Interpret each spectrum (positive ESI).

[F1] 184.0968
strong (>30%): 184.097 [precursor]
medium (5-30%): 124.076 [C7H10NO+] 166.050 86.096 [C5H12N+] 70.065 [C4H8N+] 166.086 [C9H12NO2+] 84.081 [C5H10N+] 138.054 [C7H8NO2+] 139.087
weak (<5%): 138.091 [C8H12NO+] 84.960 114.055 [C5H8NO2+] 68.050 [C4H6N+] 98.060 [C5H8NO+] 148.039 95.049 [C6H7O+] 142.087 [C7H12NO2+] 124.038 126.054 [C6H8NO2+] 105.034 [C7H5O+]
-> Composition C9H14NO3+; not identified further. May be an in-source fragment. RT = 0.5 min

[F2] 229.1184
strong (>30%): 212.092 [C10H14NO4+] 116.070 [C5H10NO2+] 184.097 [C9H14NO3+]
medium (5-30%): 133.032 70.065 [C4H8N+] 212.126 184.043 166.086 [C9H12NO2+] 84.081 [C5H10N+] 141.102 [C7H13N2O+] 139.039 [C7H7O3+] 114.055 [C5H8NO2+] 86.060 [C4H8NO+] 110.024 [C5H4NO2+] 84.045 [C4H6NO+] 146.093 154.050 [C7H8NO3+]
weak (<5%): 69.070 [C5H9+] 96.045 134.035 183.077 183.047 135.028 102.091 172.007
-> Likely formula C10H16N2O4 ([M+H]+, ion C10H17N2O4+). RT = 0.6 min.
Chance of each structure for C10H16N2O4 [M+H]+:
NC(=O)CCCC(=O)N1CCCC1C(=O)O (in silico) (22%)
CC(CC(N)=O)C(=O)N1CCCC1C(=O)O (4%)
something else (74%)

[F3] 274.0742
strong (>30%): 256.064 [C11H14NO4S+] 133.031 [C5H9O2S+] 84.081 [C5H10N+] 157.043
medium (5-30%): 171.076 104.053 [C4H10NS+] 70.065 [C4H8N+] 162.055 [C9H8NO2+] 274.074 [precursor] 210.058 [C10H12NO2S+] 153.065 130.086 [C6H12NO2+] 86.096 [C5H12N+] 157.133 208.060 [C10H10NO4+] 89.042 [C4H9S+] 72.081 [C4H10N+] 115.107 233.836 153.103 61.011 [C2H5S+] 112.075 [C6H10NO+] 130.989
weak (<5%): 144.101 [C7H14NO2+]
-> Likely formula C11H15NO5S ([M+H]+, ion C11H16NO5S+). RT = 0.6 min.
Chance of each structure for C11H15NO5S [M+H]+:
CSCCC(NC(=O)c1ccc(CO)o1)C(=O)O (in silico) (16%)
something else (84%)

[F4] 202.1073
strong (>30%): 116.070 [C5H10NO2+] 70.065 [C4H8N+] 202.108 [precursor] 114.055 [C5H8NO2+] 184.097 [C9H14NO3+]
medium (5-30%): 156.102 [C8H14NO2+] 138.092 [C8H12NO+] 156.138 174.056 87.044 [C4H7O2+] 86.096 84.081 75.876
weak (<5%): 132.102 56.901
-> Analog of 3-hydroxypentanoyl proline (CCC(O)CC(=O)N1CCCC1C(=O)O); mass difference -14.0157, -CH2. Likely C9H15NO4, observed as [M+H]+. Probably one CH2 fewer (demethylated form or lower homolog); the site is not known. The link is tentative. RT = 0.6 min

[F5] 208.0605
strong (>30%): 162.055 [C9H8NO2+]
medium (5-30%): 149.060 [C9H9O2+]
weak (<5%): 208.059 [precursor] 131.048 [C9H7O+] 84.081
-> Likely formula C10H9NO4 ([M+H]+, ion C10H10NO4+). RT = 0.6 min

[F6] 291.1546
strong (>30%): 86.060 [C4H8NO+] 132.065 [C5H10NO3+]
medium (5-30%): 102.055 [C4H8NO2+] 86.097 [C5H12N+] 84.081 [C5H10N+] 245.149 [C11H21N2O4+] 132.102 [C6H14NO2+] 227.139 [C11H19N2O3+]
weak (<5%): 142.050 [C6H8NO3+] 70.066 [C4H8N+] 74.061 [C3H8NO+] 249.139 114.055 116.071
-> Likely formula C12H22N2O6 ([M+H]+, ion C12H23N2O6+). Likely class: Carboxylic acids and derivatives. RT = 0.7 min.
Chance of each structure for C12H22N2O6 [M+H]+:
CCC(C)C(NC(=O)CNC(C(=O)O)C(C)O)C(=O)O (in silico) (7%)
CC(C)CC(NC(=O)CNC(C(=O)O)C(C)O)C(=O)O (in silico) (6%)
something else (87%)

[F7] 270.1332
strong (>30%): 270.133 [precursor]
medium (5-30%): 140.071 [C7H10NO2+] 224.128 [C12H18NO3+] 85.065 [C5H9O+] 70.065 [C4H8N+]
weak (<5%): 166.087 [C9H12NO2+] 197.912
-> Best ion formula, uncertain: C13H20NO5+. RT = 0.7 min

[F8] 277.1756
strong (>30%): 118.086 [C5H12NO2+] 100.076 [C5H10NO+] 231.112
medium (5-30%): 277.176 [precursor] 185.107 82.065 [C5H8N+]
weak (<5%): 259.166 [C12H23N2O4+] 84.081 [C5H10N+] 147.075 203.857 168.081 176.016
-> Likely formula C12H24N2O5 ([M+H]+, ion C12H25N2O5+). Likely class: Carboxylic acids and derivatives. RT = 0.7 min

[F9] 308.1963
strong (>30%): 308.196 [precursor]
medium (5-30%): 137.107 [C8H13N2+] 102.091 [C5H12NO+] 264.207 [C15H26N3O+] 266.187 [C14H24N3O2+] 156.076 [C6H10N3O2+] 136.076 [C8H10NO+]
weak (<5%): 110.071 [C5H8N3+] 130.086 [C6H12NO2+] 84.081 [C5H10N+] 221.167 113.848
-> Composition C16H26N3O3+; not identified further. RT = 0.8 min

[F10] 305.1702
strong (>30%): 100.076 [C5H10NO+] 146.081 [C6H12NO3+] 259.165 [C12H23N2O4+]
medium (5-30%): 132.102 [C6H14NO2+] 305.172 [precursor] 116.070 [C5H10NO2+] 84.081 [C5H10N+] 86.097 [C5H12N+] 292.789 257.862 106.030 [C6H4NO+]
-> Likely formula C13H24N2O6 ([M+H]+, ion C13H25N2O6+). Likely class: Carboxylic acids and derivatives. RT = 0.9 min.
Chance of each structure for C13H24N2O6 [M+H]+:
CCC(C)C(NC(=O)C(NC(C)C(=O)O)C(C)O)C(=O)O (in silico) (5%)
CCC(C)C(NC(=O)C(C)NC(C(=O)O)C(C)O)C(=O)O (in silico) (5%)
something else (90%)

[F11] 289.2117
strong (>30%): 84.081 [C5H10N+] 130.086 [C6H12NO2+] 289.211 [precursor] 229.191 [C12H25N2O2+]
medium (5-30%): 100.112 [C6H14N+] 90.977 205.814 175.085 210.967
-> Likely formula C14H28N2O4 ([M+H]+, ion C14H29N2O4+). RT = 1.0 min

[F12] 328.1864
strong (>30%): 328.186 [precursor] 110.071 [C5H8N3+]
medium (5-30%): 282.182 [C14H24N3O3+] 156.077 [C6H10N3O2+] 201.126 [C14H17O+] 234.037 225.816 55.030 [C2H3N2+] 86.108
-> Best ion formula, uncertain: C15H26N3O5+. RT = 1.2 min.
Chance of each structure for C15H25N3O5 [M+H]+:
O=C(CCCCCCC(O)CO)NC(Cc1cnc[nH]1)C(=O)O (in silico) (13%)
O=C(CC(O)CCCCCCO)NC(Cc1cnc[nH]1)C(=O)O (in silico) (3%)
something else (84%)

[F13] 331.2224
strong (>30%): 84.081 [C5H10N+] 130.086 [C6H12NO2+] 331.223 [precursor]
medium (5-30%): 268.191 [C15H26NO3+] 303.871 121.011 312.984 310.959 74.102 72.104 68.917
-> Likely formula C16H30N2O5 ([M+H]+, ion C16H31N2O5+). RT = 1.2 min.
Chance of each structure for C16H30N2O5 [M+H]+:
NC(CCCCNC(=O)CCCCCCCCC(=O)O)C(=O)O (in silico) (12%)
NCCCCC(NC(=O)CCCCCCCCC(=O)O)C(=O)O (in silico) (7%)
something else (81%)

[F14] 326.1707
strong (>30%): 326.171 [precursor]
medium (5-30%): 110.071 [C5H8N3+] 112.087 [C5H10N3+] 156.077 [C6H10N3O2+] 152.095 [C8H12N2O+•] 71.086 [C5H11+] 95.060 [C5H7N2+]
weak (<5%): 70.065 [C4H8N+] 309.142 248.109 197.011 112.138 63.075
-> Likely formula C15H23N3O5 ([M+H]+, ion C15H24N3O5+). RT = 1.3 min.
Chance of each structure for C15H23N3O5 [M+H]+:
O=C(O)CCCCCCCC(=O)NC(Cc1cnc[nH]1)C(=O)O (in silico) (18%)
something else (82%)

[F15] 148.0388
strong (>30%): 92.049 [C6H6N+] 148.039 [precursor] 130.029 130.966
medium (5-30%): 107.950 125.961 89.940 110.060 97.008 138.055 65.039 [C5H5+] 120.023
weak (<5%): 121.028 [C7H5O2+] 71.929 84.081 130.008 72.937 124.015 88.952 120.045
-> Composition C8H6NO2+; not identified further. RT = 1.6 min.
Chance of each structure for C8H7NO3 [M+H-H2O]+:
Formylanthranilic acid, O=CNc1ccccc1C(=O)O (24%)
Isatinic acid, Nc1ccccc1C(=O)C(=O)O (3%)
something else (73%)

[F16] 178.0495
strong (>30%): 178.050 [precursor] 160.039 [C9H6NO2+] 119.049 [C8H7O+]
medium (5-30%): 58.066 91.054 [C7H7+] 132.045 [C8H6NO+] 88.021 155.974 136.040 [C7H6NO2+] 102.948 149.012
-> Composition C9H8NO3+; not identified further. RT = 1.7 min

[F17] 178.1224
strong (>30%): 178.122 [precursor] 119.049 [C8H7O+] 160.039
medium (5-30%): 58.066 [C3H8N+] 91.054 [C7H7+] 132.044 104.050 [C7H6N+] 88.022
weak (<5%): 155.975 128.950
-> Likely formula C11H15NO ([M+H]+, ion C11H16NO+). RT = 1.8 min

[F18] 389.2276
strong (>30%): 84.081 [C5H10N+] 130.086 [C6H12NO2+] 128.071 [C6H10NO2+] 389.228 [precursor] 203.102 [C8H15N2O4+]
medium (5-30%): 142.086 [C7H12NO2+] 147.114 321.774 186.076 [C8H12NO4+] 148.053 203.770 163.129 178.825 54.920 54.892
-> Likely formula C18H32N2O7 ([M+H]+, ion C18H33N2O7+). RT = 1.8 min

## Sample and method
Sample origin: Mus musculus
Mass spectrometer: Q Exactive
Preparation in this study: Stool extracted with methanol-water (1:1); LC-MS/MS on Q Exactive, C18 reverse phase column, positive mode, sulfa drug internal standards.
Run details: strain: C57BL/6N; material: stool; sleep: ad libitum; latitude and longitude as deposited: 42.06 N, 87.67 W; time: post stress; treatment: BBS (control); method: C18 reverse phase, positive mode, Q Exactive; extract: methanol-water (1:1)
Data set: ONR Primary - Stool
